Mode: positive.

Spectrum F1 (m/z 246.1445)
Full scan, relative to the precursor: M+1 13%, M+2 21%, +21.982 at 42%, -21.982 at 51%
69.0704 5 C5H9+ (loss of C5H11N3O4)
72.0813 12 C4H10N+ (loss of C6H10N2O4)
86.0970 100 C5H12N+ (loss of C5H8N2O4)
87.0557 15 C3H7N2O+ (loss of C7H13NO3)
95.0608 6 C5H7N2+ (loss of C5H13NO4)
105.1161 4
110.0240 6 C5H4NO2+ (loss of C5H16N2O2)
130.0498 6 C5H8NO3+ (loss of C5H12N2O)
133.0607 45 C4H9N2O3+ (loss of C6H11NO)
138.1025 7 C7H12N3+ (loss of C3H8O4)
141.1023 10 C7H13N2O+ (loss of C3H7NO3)
143.1181 7 C7H15N2O+ (loss of C3H5NO3)
147.0760 5 C5H11N2O3+ (loss of C5H9NO)
166.0861 15 C9H12NO2+ (loss of CH8N2O2)
187.1073 6 C8H15N2O3+ (loss of C2H5NO)
200.0487 8
200.1387 7
211.1071 5
212.0916 17
215.2492 37
229.1179 15 C10H17N2O4+ (loss of NH3)
246.1441 24 C10H20N3O4+ (precursor)
Annotation?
Likely formula C10H19N3O4 ([M+H]+, ion C10H20N3O4+). Likely class: Carboxylic acids and derivatives. Estimated probability 0.96. Retention 5.0 min. CE 35.

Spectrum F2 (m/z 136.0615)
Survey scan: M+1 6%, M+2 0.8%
94.0403 1 C4H4N3+ (loss of CH2N2)
119.0354 2 C5H3N4+ (loss of NH3)
136.0618 100 C5H6N5+ (precursor)
Identity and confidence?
The ion is C5H6N5+. Estimated probability 1.00. Retention 5.4 min. CE 35.

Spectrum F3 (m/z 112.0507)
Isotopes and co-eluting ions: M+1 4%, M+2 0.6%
69.0454 3 C3H5N2+ (loss of HNCO)
94.0404 1 C4H4N3+ (loss of H2O)
95.0244 8 C4H3N2O+ (loss of NH3)
112.0508 100 C4H6N3O+ (precursor)
Best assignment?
The ion is C4H6N3O+. May be an in-source fragment. Estimated probability 1.00. Retention 7.1 min. CE 35.

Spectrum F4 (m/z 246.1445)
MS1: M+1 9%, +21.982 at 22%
60.0813 4
69.0706 6 C5H9+ (loss of C5H11N3O4)
71.0383 3
72.0814 20 C4H10N+ (loss of C6H10N2O4)
86.0969 100 C5H12N+ (loss of C5H8N2O4)
87.0557 14 C3H7N2O+ (loss of C7H13NO3)
88.0760 3
110.0239 5 C5H4NO2+ (loss of C5H16N2O2)
110.8671 3
112.0397 4 C5H6NO2+ (loss of C5H14N2O2)
129.1022 6 C6H13N2O+ (loss of C4H7NO3)
130.0500 12 C5H8NO3+ (loss of C5H12N2O)
133.0607 32 C4H9N2O3+ (loss of C6H11NO)
141.1021 8 C7H13N2O+ (loss of C3H7NO3)
147.0764 21 C5H11N2O3+ (loss of C5H9NO)
166.0861 11 C9H12NO2+ (loss of CH8N2O2)
187.1075 9 C8H15N2O3+ (loss of C2H5NO)
200.1395 5 C9H18N3O2+ (loss of CH2O2)
212.0914 13
229.1183 15 C10H17N2O4+ (loss of NH3)
246.1443 26 C10H20N3O4+ (precursor)
What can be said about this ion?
Likely formula C10H19N3O4 ([M+H]+, ion C10H20N3O4+). Likely class: Carboxylic acids and derivatives. Estimated probability 0.99. Retention 5.6 min. CE 35.

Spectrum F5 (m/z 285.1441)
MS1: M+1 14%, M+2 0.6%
138.0549 2 C7H8NO2+ (loss of C6H13NO3)
179.0814 1 C9H11N2O2+ (loss of C4H10O3)
195.0762 1
195.1127 2 C10H15N2O2+ (loss of C3H6O3)
197.0919 33 C9H13N2O3+ (loss of C4H8O2)
211.1074 1
224.1153 1
225.1227 1
226.1308 11 C11H18N2O3+•
239.1023 2 C11H15N2O4+ (loss of C2H6O)
241.0816 18 C10H13N2O5+ (loss of C3H8)
267.1337 1 C13H19N2O4+ (loss of H2O)
270.1206 13
285.1440 100 C13H21N2O5+ (precursor)
Identity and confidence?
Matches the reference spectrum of Palythene. Formula C13H20N2O5, ion [M+H]+, structure OC1(CO)CC(=NCC(=O)O)C(OC)=C(NC=CC)C1. Ambiguous: CCC=NC1=C(OC)C(=NCC(=O)O)CC(O)(CO)C1 fits too. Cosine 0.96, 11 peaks. Retention 7.4 min. CE 35.

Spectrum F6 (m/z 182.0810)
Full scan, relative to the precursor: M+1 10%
59.0499 13 C3H7O+ (loss of C6H5NO2)
96.0448 11 C5H6NO+ (loss of C4H6O2)
124.0394 100 C6H6NO2+ (loss of C3H6O)
182.0811 46 C9H12NO3+ (precursor)
What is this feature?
Likely formula C9H11NO3 ([M+H]+, ion C9H12NO3+). Likely class: Pyridines and derivatives. Estimated probability 0.91. Retention 5.3 min. CE 35.
Candidates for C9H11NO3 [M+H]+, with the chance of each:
  2-methoxyethyl pyridine-2-carboxylate, COCCOC(=O)c1ccccn1 19%
  3-hydroxypropyl pyridine-2-carboxylate, O=C(OCCCO)c1ccccn1 6%
  not listed 75%

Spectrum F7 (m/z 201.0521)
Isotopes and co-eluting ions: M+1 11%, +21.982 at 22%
57.0343 4
66.9059 3
84.0451 4
98.9846 100 H4O4P+ (loss of C5H10O2)
127.0155 54 C2H8O4P+ (loss of C3H6O2)
140.0105 4
151.1334 4
Annotation?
Likely formula C5H13O6P ([M+H]+, ion C5H14O6P+). Estimated probability 0.99. Retention 7.2 min. CE 35.
Candidates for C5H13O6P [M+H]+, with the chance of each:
  2,3-dihydroxypropyl ethyl hydrogen phosphate, CCOP(=O)(O)OCC(O)CO 39%
  1,3-dihydroxypropan-2-yl ethyl hydrogen phosphate, CCOP(=O)(O)OC(CO)CO 19%
  not listed 42%

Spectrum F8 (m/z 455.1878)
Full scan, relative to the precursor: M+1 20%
112.0508 100 C4H6N3O+
215.1584 7
228.0977 7 C9H14N3O4+
Best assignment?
The ion is C18H27N6O8+. Likely class: Pyrimidine nucleosides. Estimated probability 0.97. Retention 7.2 min. CE 35.
Candidates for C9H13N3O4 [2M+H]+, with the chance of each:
  Deoxycytidine, N=c1ccn(C2CC(O)C(CO)O2)c(O)n1 30%
  CC1OC(n2ccc(N)nc2=O)C(O)C1O 3%
  not listed 67%

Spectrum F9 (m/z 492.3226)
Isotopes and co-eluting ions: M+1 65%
51.9792 10
57.0706 18 C4H9+
66.9256 12
72.0813 11
75.9001 12
75.9588 12
251.0470 67 C12H12O4P+
289.0397 11
307.1089 62
363.1718 100 C20H28O4P+ (loss of C8H19N)
384.1432 12
405.7677 13
419.2351 58 C24H36O4P+ (loss of C4H11N)
475.2962 50
What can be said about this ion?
Likely formula C28H43O4P ([M+NH4]+, ion C28H47NO4P+). Likely class: Organic phosphoric acids and derivatives. Estimated probability 0.92. Retention 6.5 min. CE 35.
Candidates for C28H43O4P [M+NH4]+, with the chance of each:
  bis(2,4-ditert-butylphenyl) hydrogen phosphate, CC(C)(C)c1ccc(OP(=O)(O)Oc2ccc(C(C)(C)C)cc2C(C)(C)C)c(C(C)(C)C)c1 53%
  bis(2,6-ditert-butylphenyl) hydrogen phosphate, CC(C)(C)c1cccc(C(C)(C)C)c1OP(=O)(O)Oc1c(C(C)(C)C)cccc1C(C)(C)C 4%
  bis(3,5-ditert-butylphenyl) hydrogen phosphate, CC(C)(C)c1cc(OP(=O)(O)Oc2cc(C(C)(C)C)cc(C(C)(C)C)c2)cc(C(C)(C)C)c1 3%
  not listed 40%

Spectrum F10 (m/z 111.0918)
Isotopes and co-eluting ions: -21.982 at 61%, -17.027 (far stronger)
66.8817 2
70.0406 4
70.0658 13 C4H8N+ (loss of C2H3N)
82.0253 2
82.0532 4
83.0609 7 C4H7N2+ (loss of C2H4)
111.0919 100 C6H11N2+ (precursor)
Which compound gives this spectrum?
The ion is C6H11N2+. Estimated probability 1.00. Retention 6.0 min. CE 35.

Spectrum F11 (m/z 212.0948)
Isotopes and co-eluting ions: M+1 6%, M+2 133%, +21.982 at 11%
58.0658 1 C3H8N+ (loss of C4H10O4S)
59.0499 1 C3H7O+ (loss of C4H11NO3S)
72.0814 5 C4H10N+ (loss of C3H8O4S)
88.0761 1 C4H10NO+ (loss of C3H8O3S)
90.0918 10 C4H12NO+ (loss of C3H6O3S)
123.0112 8 C3H7O3S+ (loss of C4H11NO)
168.0689 3 C5H14NO3S+ (loss of C2H4O)
212.0949 100 C7H18NO4S+ (precursor)
What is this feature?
The ion is C7H18NO4S+. Estimated probability 1.00. Retention 5.5 min. CE 35.

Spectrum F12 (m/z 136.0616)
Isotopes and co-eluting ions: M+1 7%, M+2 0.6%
94.0404 1 C4H4N3+ (loss of CH2N2)
119.0354 2 C5H3N4+ (loss of NH3)
136.0617 100 C5H6N5+ (precursor)
Annotation?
The ion is C5H6N5+. Estimated probability 1.00. Retention 5.0 min. CE 35.

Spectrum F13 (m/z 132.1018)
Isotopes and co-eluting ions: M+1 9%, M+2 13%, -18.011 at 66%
86.0968 3 C5H12N+ (loss of CH2O2)
90.1000 1
100.0761 50 C5H10NO+ (loss of CH4O)
114.0916 7 C6H12NO+ (loss of H2O)
115.0994 41
132.1019 100 C6H14NO2+ (precursor)
What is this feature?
The ion is C6H14NO2+. Estimated probability 1.00. Retention 4.9 min. CE 35.

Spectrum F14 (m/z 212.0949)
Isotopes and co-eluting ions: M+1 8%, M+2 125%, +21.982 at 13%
58.0659 1 C3H8N+ (loss of C4H10O4S)
59.0499 1 C3H7O+ (loss of C4H11NO3S)
72.0814 5 C4H10N+ (loss of C3H8O4S)
88.0763 1 C4H10NO+ (loss of C3H8O3S)
90.0919 11 C4H12NO+ (loss of C3H6O3S)
123.0112 8 C3H7O3S+ (loss of C4H11NO)
168.0689 3 C5H14NO3S+ (loss of C2H4O)
212.0950 100 C7H18NO4S+ (precursor)
Which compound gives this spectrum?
The ion is C7H18NO4S+. Likely class: Organic sulfonic acids and derivatives. Estimated probability 1.00. Retention 5.9 min. CE 35.

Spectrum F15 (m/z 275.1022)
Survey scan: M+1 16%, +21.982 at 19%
94.0656 20 C6H8N+ (loss of C8H7NO4)
138.0550 100 C7H8NO2+ (loss of C7H7NO2)
159.0276 4
234.0769 2
Best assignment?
The ion is C14H15N2O4+. Estimated probability 1.00. Retention 6.1 min. CE 35.

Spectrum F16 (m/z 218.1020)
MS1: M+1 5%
85.0290 3 C4H5O2+ (loss of C5H11NO3)
99.8752 2
100.0759 2 C5H10NO+ (loss of C4H6O4)
110.0604 6 C6H8NO+ (loss of C3H8O4)
114.0552 3
122.0601 9 C7H8NO+ (loss of C2H8O4)
123.0439 3
124.0757 3 C7H10NO+ (loss of C2H6O4)
136.0756 4 C8H10NO+ (loss of CH6O4)
138.0549 2
140.0706 5 C7H10NO2+ (loss of C2H6O3)
142.0863 4
152.0705 22 C8H10NO2+ (loss of CH6O3)
164.0702 15 C9H10NO2+ (loss of 3 H2O)
170.0815 3
182.0808 11 C9H12NO3+ (loss of 2 H2O)
188.0916 24
191.9104 2
200.0916 100 C9H14NO4+ (loss of H2O)
202.2051 2
218.1026 33 C9H16NO5+ (precursor)
Identity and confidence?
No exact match. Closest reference: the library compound, CCCNC(C=O)C(O)C(O)C(O)CO ([M+H]+ 222.1336), shifted by -4.0313 (-H4). So [M+H]+ of C9H15NO5. The formula is firmer than the structure. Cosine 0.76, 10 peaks. Retention 7.1 min. CE 35.

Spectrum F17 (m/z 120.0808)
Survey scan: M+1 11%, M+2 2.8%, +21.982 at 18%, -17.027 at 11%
91.0547 1 C7H7+ (loss of CH3N)
93.0703 7 C7H9+ (loss of HCN)
96.0446 1
97.0480 1
103.0546 18 C8H7+ (loss of NH3)
120.0809 100 C8H10N+ (precursor)
Annotation?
The ion is C8H10N+. May be an in-source fragment. Estimated probability 1.00. Retention 6.3 min. CE 35.

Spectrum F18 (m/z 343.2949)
57.0706 4 C4H9+
71.0860 3 C5H11+
81.0706 2 C6H9+
85.1016 3 C6H13+
86.0969 2
95.0860 3 C7H11+
105.0338 3
109.1014 3 C8H13+
154.1224 2
163.0755 2
183.1742 3 C12H23O+ (loss of C7H16N2O2)
215.0725 15
240.2320 100 C15H30NO+ (loss of C4H9NO2)
343.2979 2 C19H39N2O3+ (precursor)
Best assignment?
Lauramidopropyl betaine, C19H38N2O3, [M+H]+, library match (level 2). SMILES C(CC[N+](C)(C)CC(=O)[O-])NC(=O)CCCCCCCCCCC The spectrum does not place double bonds or branches. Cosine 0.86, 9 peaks. Retention 4.8 min. CE 35.

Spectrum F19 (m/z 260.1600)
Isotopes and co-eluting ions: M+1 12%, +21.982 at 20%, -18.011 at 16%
83.0610 44 C4H7N2+ (loss of C7H15NO4)
84.0449 66 C4H6NO+ (loss of C7H16N2O3)
86.0970 100 C5H12N+ (loss of C6H10N2O4)
101.0713 14 C4H9N2O+ (loss of C7H13NO3)
114.0916 15 C6H12NO+ (loss of C5H10N2O3)
115.0949 17
127.0656 6
129.0660 6 C5H9N2O2+ (loss of C6H13NO2)
130.0499 67 C5H8NO3+ (loss of C6H14N2O)
132.1018 36 C6H14NO2+ (loss of C5H8N2O2)
147.0764 93 C5H11N2O3+ (loss of C6H11NO)
153.0376 6
196.1444 15 C10H18N3O+ (loss of CH2O2 + H2O)
197.1284 30 C10H17N2O2+ (loss of CH5NO2)
219.7567 17
223.2120 7
225.1238 7 C11H17N2O3+ (loss of H2O + NH3)
240.0826 6
242.1173 9
242.1494 85
243.1336 54 C11H19N2O4+ (loss of NH3)
260.1600 45 C11H22N3O4+ (precursor)
Identity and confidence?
Likely formula C11H21N3O4 ([M+H]+, ion C11H22N3O4+). Likely class: Carboxylic acids and derivatives. Estimated probability 0.98. Retention 5.2 min. CE 35.
Candidates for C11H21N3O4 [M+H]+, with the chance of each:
  Gln-Ile, CCC(C)C(NC(=O)C(N)CCC(N)=O)C(=O)O 6%
  Gln-Leu, CC(C)CC(NC(=O)C(N)CCC(N)=O)C(=O)O 5%
  not listed 89%

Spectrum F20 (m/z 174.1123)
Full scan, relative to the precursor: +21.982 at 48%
66.9985 5
72.0814 100 C4H10N+ (loss of C4H6O3)
76.9773 4
87.0444 15 C4H7O2+ (loss of C4H9NO)
91.0544 6 C7H7+ (loss of CH9NO3)
92.9793 5
112.8980 6
128.1459 6
146.0835 7
160.0993 10
What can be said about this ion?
The ion is C8H16NO3+. Estimated probability 0.95. Retention 5.2 min. CE 35.
Candidates, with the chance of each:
  (4,4-dimethylmorpholin-4-ium-2-yl) acetate, CC(=O)OC1C[N+](C)(C)CCO1 as [M]+ 11%
  methyl N-acetylvalinate, COC(=O)C(NC(C)=O)C(C)C as [M+H]+ 3%
  not listed 86%

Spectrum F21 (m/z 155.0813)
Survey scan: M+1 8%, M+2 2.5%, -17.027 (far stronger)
70.0658 1 C4H8N+ (loss of C3H3NO2)
94.0656 1 C6H8N+ (loss of CH3NO2)
99.0555 1 C4H7N2O+ (loss of C3H4O)
111.0920 3 C6H11N2+ (loss of CO2)
155.0814 100 C7H11N2O2+ (precursor)
Best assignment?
Likely formula C7H10N2O2 ([M+H]+, ion C7H11N2O2+). Estimated probability 0.96. Retention 6.8 min. CE 35.

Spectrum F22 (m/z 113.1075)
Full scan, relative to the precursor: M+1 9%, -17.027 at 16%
51.0416 3
52.9797 3
56.0503 4
58.0411 3
58.0659 16 C3H8N+ (loss of C3H5N)
58.9812 3
61.9445 3
63.0463 3
70.0658 100 C4H8N+ (loss of C2H5N)
72.0814 11 C4H10N+ (loss of C2H3N)
79.0547 3
96.0447 4
96.0812 69 C6H10N+ (loss of NH3)
113.1076 70 C6H13N2+ (precursor)
What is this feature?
Likely formula C6H12N2 ([M+H]+, ion C6H13N2+). Estimated probability 0.96. Retention 6.7 min. CE 35.

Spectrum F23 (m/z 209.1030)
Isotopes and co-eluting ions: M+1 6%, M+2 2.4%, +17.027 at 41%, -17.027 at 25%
145.0094 3
147.0551 2
149.0709 17 C8H9N2O+ (loss of CH4N2O)
163.0199 3
175.0501 14
192.0766 100 C9H10N3O2+ (loss of NH3)
209.1032 17 C9H13N4O2+ (precursor)
Best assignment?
The ion is C9H13N4O2+. Estimated probability 0.99. Retention 5.5 min. CE 35.

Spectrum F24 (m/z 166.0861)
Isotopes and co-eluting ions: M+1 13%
103.0546 2 C8H7+ (loss of CH5NO2)
120.0809 100 C8H10N+ (loss of CH2O2)
131.0491 3 C9H7O+ (loss of H2O + NH3)
166.0862 6 C9H12NO2+ (precursor)
Which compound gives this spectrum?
[M+H]+, C9H11NO2, NC(Cc1ccccc1)C(=O)O, Phenylalanine [level 2]. (Organic acids and derivatives / Carboxylic acids and derivatives). Retention 6.2 min. CE 35.

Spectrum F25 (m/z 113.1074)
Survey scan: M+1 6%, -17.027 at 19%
58.0658 16 C3H8N+ (loss of C3H5N)
66.0376 4
70.0658 100 C4H8N+ (loss of C2H5N)
71.0609 5 C3H7N2+ (loss of C3H6)
72.0813 11 C4H10N+ (loss of C2H3N)
95.0609 5
96.0812 83 C6H10N+ (loss of NH3)
107.9290 5
113.1076 83 C6H13N2+ (precursor)
Best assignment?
Likely formula C6H12N2 ([M+H]+, ion C6H13N2+). Estimated probability 0.95. Retention 5.0 min. CE 35.

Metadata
Acquired on: Q Exactive
Treatment: 13C7,15N-labelled homarine
Setting: Puget Sound seawater, 8 m depth, summer
Time: 96 hours
Latitude and longitude as deposited: 48.15 N, 123.01 W
Dose: 90 nM
Method: HILIC positive mode DDA
Material: marine particulate matter on filter
Data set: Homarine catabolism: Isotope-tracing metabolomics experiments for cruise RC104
